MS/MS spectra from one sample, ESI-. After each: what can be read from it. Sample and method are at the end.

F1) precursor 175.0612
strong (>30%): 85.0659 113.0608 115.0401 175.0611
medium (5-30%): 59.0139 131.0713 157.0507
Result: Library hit: 2-Isopropylmalic acid; C7H12O5; [M-H]-; CC(C)C(O)(CC(=O)O)C(=O)O.
Peak formulas, by exact mass: 175.0611: C7H11O5- (precursor) | 157.0507: C7H9O4- loss of H2O | 131.0713: C6H11O3- loss of CO2 | 115.0401: C5H7O3- loss of C2H4O2 | 113.0608: C6H9O2- loss of CH2O3 | 85.0659: C5H9O- loss of C2H2O4 | 59.0139: C2H3O2- acetate or sugar cross-ring ion

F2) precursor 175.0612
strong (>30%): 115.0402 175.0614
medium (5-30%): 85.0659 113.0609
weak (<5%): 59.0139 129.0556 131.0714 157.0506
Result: Level 2: 2-Isopropylmalic acid | C7H12O5 | [M-H]- | OC(CC(=O)O)(C(=O)O)C(C)C.
Peak formulas, by exact mass: 175.0614: C7H11O5- (precursor) | 157.0506: C7H9O4- loss of H2O | 131.0714: C6H11O3- loss of CO2 | 129.0556: C6H9O3- loss of CH2O2 | 115.0402: C5H7O3- loss of C2H4O2 | 113.0609: C6H9O2- loss of CH2O3 | 85.0659: C5H9O- loss of C2H2O4 | 59.0139: C2H3O2- acetate or sugar cross-ring ion

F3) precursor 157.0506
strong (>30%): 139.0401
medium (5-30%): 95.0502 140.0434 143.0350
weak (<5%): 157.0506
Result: Ion C7H9O4-, likely [M-H]- of C7H10O4; structure open.
Possible structures for C7H10O4 [M-H]- (probability): 3,4,6-trihydroxy-2-methylcyclohex-2-en-1-one, CC1=C(O)C(O)CC(O)C1=O: 0.07 | 5-methylcyclohexa-1,3-diene-1,2,4,5-tetrol, CC1(O)CC(O)=C(O)C=C1O: 0.04 | 5D-(5/6)-2,6-dihydroxy-5-(hydroxymethyl)cyclohex-2-en-1-one, O=C1C(O)=CCC(CO)C1O: 0.04 | not listed: 0.85
Peak formulas, by exact mass: 157.0506: C7H9O4- (precursor) | 143.0350: C6H7O4- loss of CH2 | 139.0401: C7H7O3- loss of H2O | 95.0502: C6H7O- loss of CH2O3

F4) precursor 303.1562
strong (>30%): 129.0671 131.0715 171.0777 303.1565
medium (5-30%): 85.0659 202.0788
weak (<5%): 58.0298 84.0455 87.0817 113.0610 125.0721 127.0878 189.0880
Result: Composition C13H23N2O6-; not identified further. Class: Carboxylic acids and derivatives.
Peak formulas, by exact mass: 303.1565: C13H23N2O6- (precursor) | 189.0880: C7H13N2O4- | 171.0777: C7H11N2O3- | 131.0715: C6H11O3- | 129.0671: C5H9N2O2- | 125.0721: C6H9N2O- | 85.0659: C5H9O- | 84.0455: C4H6NO-

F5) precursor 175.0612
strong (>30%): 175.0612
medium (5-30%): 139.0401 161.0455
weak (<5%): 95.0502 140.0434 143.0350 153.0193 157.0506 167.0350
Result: Composition C7H11O5-; not identified further.
Peak formulas, by exact mass: 175.0612: C7H11O5- (precursor) | 161.0455: C6H9O5- loss of CH2 | 157.0506: C7H9O4- loss of H2O | 143.0350: C6H7O4- loss of CH4O | 139.0401: C7H7O3- loss of 2 H2O | 95.0502: C6H7O- loss of CH4O4

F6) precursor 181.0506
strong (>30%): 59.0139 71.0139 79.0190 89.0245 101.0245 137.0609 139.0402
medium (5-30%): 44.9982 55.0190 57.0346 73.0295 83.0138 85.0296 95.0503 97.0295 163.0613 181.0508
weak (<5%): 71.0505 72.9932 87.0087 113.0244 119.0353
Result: Composition C9H9O4-; not identified further.
Peak formulas, by exact mass: 181.0508: C9H9O4- (precursor) | 139.0402: C7H7O3- loss of C2H2O | 137.0609: C8H9O2- loss of CO2 | 113.0244: C5H5O3- loss of C4H4O | 101.0245: C4H5O3- loss of C5H4O | 97.0295: C5H5O2- loss of C4H4O2 | 95.0503: C6H7O- loss of C3H2O3 | 89.0245: C3H5O3- loss of C6H4O | 85.0296: C4H5O2- loss of C5H4O2 | 83.0138: C4H3O2- loss of C5H6O2 | 79.0190: C5H3O- | 73.0295: C3H5O2- | 71.0139: C3H3O2- | 59.0139: C2H3O2- | 57.0346: C3H5O- | 55.0190: C3H3O- | 44.9982: CHO2-

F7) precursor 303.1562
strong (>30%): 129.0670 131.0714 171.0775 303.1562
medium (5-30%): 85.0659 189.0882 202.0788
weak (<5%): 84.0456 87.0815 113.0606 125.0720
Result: Composition C13H23N2O6-; not identified further.
Peak formulas, by exact mass: 303.1562: C13H23N2O6- (precursor) | 189.0882: C7H13N2O4- | 171.0775: C7H11N2O3- | 131.0714: C6H11O3- | 129.0670: C5H9N2O2- | 125.0720: C6H9N2O- | 85.0659: C5H9O-

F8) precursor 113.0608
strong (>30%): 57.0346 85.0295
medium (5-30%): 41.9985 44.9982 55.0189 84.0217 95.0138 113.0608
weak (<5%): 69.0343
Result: Composition C6H9O2-; not identified further.
Peak formulas, by exact mass: 113.0608: C6H9O2- (precursor) | 85.0295: C4H5O2- loss of C2H4 | 69.0343: C4H5O- loss of C2H4O | 57.0346: C3H5O- loss of C3H4O | 55.0189: C3H3O- loss of C3H6O | 44.9982: CHO2- loss of C5H8

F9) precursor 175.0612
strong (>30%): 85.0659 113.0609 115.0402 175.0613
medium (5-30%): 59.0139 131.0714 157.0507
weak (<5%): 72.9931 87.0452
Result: Putatively 2-Isopropylmalic acid (C7H12O5, [M-H]-): CC(C)C(O)(CC(=O)O)C(=O)O.
Peak formulas, by exact mass: 175.0613: C7H11O5- (precursor) | 157.0507: C7H9O4- loss of H2O | 131.0714: C6H11O3- loss of CO2 | 115.0402: C5H7O3- loss of C2H4O2 | 113.0609: C6H9O2- loss of CH2O3 | 85.0659: C5H9O- loss of C2H2O4 | 59.0139: C2H3O2- acetate or sugar cross-ring ion

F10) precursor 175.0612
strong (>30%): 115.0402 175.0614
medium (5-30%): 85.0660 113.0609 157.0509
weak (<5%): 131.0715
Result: Putatively 2-Isopropylmalic acid (C7H12O5, [M-H]-): CC(C)C(O)(CC(=O)O)C(=O)O.
Peak formulas, by exact mass: 175.0614: C7H11O5- (precursor) | 157.0509: C7H9O4- loss of H2O | 131.0715: C6H11O3- loss of CO2 | 115.0402: C5H7O3- loss of C2H4O2 | 113.0609: C6H9O2- loss of CH2O3 | 85.0660: C5H9O- loss of C2H2O4

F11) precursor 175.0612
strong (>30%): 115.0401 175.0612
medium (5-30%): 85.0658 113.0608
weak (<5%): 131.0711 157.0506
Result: [M-H]-, C7H12O5, CC(C)C(O)(CC(=O)O)C(=O)O, 2-Isopropylmalic acid [level 2].
Peak formulas, by exact mass: 175.0612: C7H11O5- (precursor) | 157.0506: C7H9O4- loss of H2O | 131.0711: C6H11O3- loss of CO2 | 115.0401: C5H7O3- loss of C2H4O2 | 113.0608: C6H9O2- loss of CH2O3 | 85.0658: C5H9O- loss of C2H2O4

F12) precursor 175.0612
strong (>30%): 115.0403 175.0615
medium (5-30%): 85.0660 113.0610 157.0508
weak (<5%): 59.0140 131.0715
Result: C7H12O5, seen as [M-H]-. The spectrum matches 2-Isopropylmalic acid, CC(C)C(O)(CC(=O)O)C(=O)O (MSI level 2).
Peak formulas, by exact mass: 175.0615: C7H11O5- (precursor) | 157.0508: C7H9O4- loss of H2O | 131.0715: C6H11O3- loss of CO2 | 115.0403: C5H7O3- loss of C2H4O2 | 113.0610: C6H9O2- loss of CH2O3 | 85.0660: C5H9O- loss of C2H2O4 | 59.0140: C2H3O2- acetate or sugar cross-ring ion

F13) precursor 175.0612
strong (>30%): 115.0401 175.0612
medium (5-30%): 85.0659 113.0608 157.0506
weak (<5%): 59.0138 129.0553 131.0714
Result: Level 2: 2-Isopropylmalic acid | C7H12O5 | [M-H]- | CC(C)C(O)(CC(=O)O)C(=O)O.
Peak formulas, by exact mass: 175.0612: C7H11O5- (precursor) | 157.0506: C7H9O4- loss of H2O | 131.0714: C6H11O3- loss of CO2 | 129.0553: C6H9O3- loss of CH2O2 | 115.0401: C5H7O3- loss of C2H4O2 | 113.0608: C6H9O2- loss of CH2O3 | 85.0659: C5H9O- loss of C2H2O4 | 59.0138: C2H3O2- acetate or sugar cross-ring ion

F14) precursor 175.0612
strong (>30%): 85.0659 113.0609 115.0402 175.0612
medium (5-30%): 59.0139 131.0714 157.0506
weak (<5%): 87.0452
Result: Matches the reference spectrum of 2-Isopropylmalic acid. Formula C7H12O5, ion [M-H]-, structure CC(C)C(O)(CC(=O)O)C(=O)O.
Peak formulas, by exact mass: 175.0612: C7H11O5- (precursor) | 157.0506: C7H9O4- loss of H2O | 131.0714: C6H11O3- loss of CO2 | 115.0402: C5H7O3- loss of C2H4O2 | 113.0609: C6H9O2- loss of CH2O3 | 85.0659: C5H9O- loss of C2H2O4 | 59.0139: C2H3O2- acetate or sugar cross-ring ion

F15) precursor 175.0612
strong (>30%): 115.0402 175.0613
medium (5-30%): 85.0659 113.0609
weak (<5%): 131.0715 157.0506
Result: 2-Isopropylmalic acid, C7H12O5, [M-H]-, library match (level 2). SMILES CC(C)C(O)(CC(=O)O)C(=O)O.
Peak formulas, by exact mass: 175.0613: C7H11O5- (precursor) | 157.0506: C7H9O4- loss of H2O | 131.0715: C6H11O3- loss of CO2 | 115.0402: C5H7O3- loss of C2H4O2 | 113.0609: C6H9O2- loss of CH2O3 | 85.0659: C5H9O- loss of C2H2O4

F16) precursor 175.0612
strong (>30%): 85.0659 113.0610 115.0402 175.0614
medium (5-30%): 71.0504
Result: Composition C7H11O5-; not identified further.
Peak formulas, by exact mass: 175.0614: C7H11O5- (precursor) | 115.0402: C5H7O3- loss of C2H4O2 | 113.0610: C6H9O2- loss of CH2O3 | 85.0659: C5H9O- loss of C2H2O4 | 71.0504: C4H7O-

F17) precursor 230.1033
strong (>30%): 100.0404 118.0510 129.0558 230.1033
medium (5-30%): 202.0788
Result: Composition C10H16NO5-; not identified further.
Peak formulas, by exact mass: 230.1033: C10H16NO5- (precursor) | 129.0558: C6H9O3- | 118.0510: C4H8NO3- | 100.0404: C4H6NO2-

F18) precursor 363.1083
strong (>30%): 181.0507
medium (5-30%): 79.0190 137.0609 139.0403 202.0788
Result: Composition C18H19O8-; not identified further.
Peak formulas, by exact mass: 181.0507: C9H9O4- | 139.0403: C7H7O3- | 137.0609: C8H9O2- | 79.0190: C5H3O-

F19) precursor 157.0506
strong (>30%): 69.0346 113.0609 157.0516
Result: Ion C7H9O4-, likely [M-H]- of C7H10O4; structure open.
Possible structures for C7H10O4 [M-H]- (probability): 4,5-dimethyl-2-oxooxolane-3-carboxylic acid, CC1OC(=O)C(C(=O)O)C1C: 0.10 | 2,3-dimethyl-5-oxooxolane-3-carboxylic acid, CC1OC(=O)CC1(C)C(=O)O: 0.05 | 2,4-dimethyl-5-oxotetrahydrofuran-3-carboxylic acid, CC1OC(=O)C(C)C1C(=O)O: 0.05 | 3,5-dimethyl-2-oxooxolane-3-carboxylic acid, CC1CC(C)(C(=O)O)C(=O)O1: 0.03 | not listed: 0.77
Peak formulas, by exact mass: 157.0516: C7H9O4- (precursor) | 113.0609: C6H9O2- loss of CO2 | 69.0346: C4H5O- loss of C3H4O3

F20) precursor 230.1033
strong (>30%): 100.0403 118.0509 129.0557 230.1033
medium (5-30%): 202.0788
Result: Composition C10H16NO5-; not identified further.
Peak formulas, by exact mass: 230.1033: C10H16NO5- (precursor) | 129.0557: C6H9O3- | 118.0509: C4H8NO3- | 100.0403: C4H6NO2-

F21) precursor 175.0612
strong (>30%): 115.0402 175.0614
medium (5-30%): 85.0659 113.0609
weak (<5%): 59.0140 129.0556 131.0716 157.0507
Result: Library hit: 2-Isopropylmalic acid; C7H12O5; [M-H]-; CC(C)C(O)(CC(=O)O)C(=O)O.
Peak formulas, by exact mass: 175.0614: C7H11O5- (precursor) | 157.0507: C7H9O4- loss of H2O | 131.0716: C6H11O3- loss of CO2 | 129.0556: C6H9O3- loss of CH2O2 | 115.0402: C5H7O3- loss of C2H4O2 | 113.0609: C6H9O2- loss of CH2O3 | 85.0659: C5H9O- loss of C2H2O4 | 59.0140: C2H3O2- acetate or sugar cross-ring ion

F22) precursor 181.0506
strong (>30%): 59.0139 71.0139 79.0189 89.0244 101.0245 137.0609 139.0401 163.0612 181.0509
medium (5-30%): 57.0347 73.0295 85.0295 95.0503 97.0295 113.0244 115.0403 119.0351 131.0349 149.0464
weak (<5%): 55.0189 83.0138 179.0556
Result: Composition C9H9O4-; not identified further.
Peak formulas, by exact mass: 181.0509: C9H9O4- (precursor) | 139.0401: C7H7O3- loss of C2H2O | 137.0609: C8H9O2- loss of CO2 | 131.0349: C5H7O4- loss of C4H2 | 115.0403: C5H7O3- loss of C4H2O | 113.0244: C5H5O3- loss of C4H4O | 101.0245: C4H5O3- loss of C5H4O | 97.0295: C5H5O2- loss of C4H4O2 | 95.0503: C6H7O- loss of C3H2O3 | 89.0244: C3H5O3- loss of C6H4O | 85.0295: C4H5O2- loss of C5H4O2 | 83.0138: C4H3O2- loss of C5H6O2 | 79.0189: C5H3O- | 73.0295: C3H5O2- | 71.0139: C3H3O2- | 59.0139: C2H3O2- | 57.0347: C3H5O- | 55.0189: C3H3O-

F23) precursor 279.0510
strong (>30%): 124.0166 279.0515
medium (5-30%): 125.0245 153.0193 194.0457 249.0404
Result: Ion C13H11O7-, likely [M-H]- of C13H12O7; structure open.
Possible structures for C13H12O7 [M-H]- (probability): Oc1cc(O)c(O)c(C(O)c2c(O)ccc(O)c2O)c1: 0.15 | O=C(c1cc(O)cc(O)c1)C1C=CC(O)=C(O)C1(O)O: 0.07 | not listed: 0.78
Peak formulas, by exact mass: 279.0515: C13H11O7- (precursor) | 249.0404: C12H9O6- loss of CH2O | 153.0193: C7H5O4- | 125.0245: C6H5O3- | 124.0166: C6H4O3-•

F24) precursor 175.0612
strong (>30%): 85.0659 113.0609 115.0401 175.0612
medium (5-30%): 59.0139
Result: Composition C7H11O5-; not identified further. Class: Fatty Acyls.
Peak formulas, by exact mass: 175.0612: C7H11O5- (precursor) | 115.0401: C5H7O3- loss of C2H4O2 | 113.0609: C6H9O2- loss of CH2O3 | 85.0659: C5H9O- loss of C2H2O4 | 59.0139: C2H3O2-

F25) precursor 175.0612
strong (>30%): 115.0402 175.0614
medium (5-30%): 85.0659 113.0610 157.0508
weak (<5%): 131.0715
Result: Neutral formula C7H12O5 ([M-H]-); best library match 2-Isopropylmalic acid, SMILES CC(C)C(O)(CC(=O)O)C(=O)O.
Peak formulas, by exact mass: 175.0614: C7H11O5- (precursor) | 157.0508: C7H9O4- loss of H2O | 131.0715: C6H11O3- loss of CO2 | 115.0402: C5H7O3- loss of C2H4O2 | 113.0610: C6H9O2- loss of CH2O3 | 85.0659: C5H9O- loss of C2H2O4
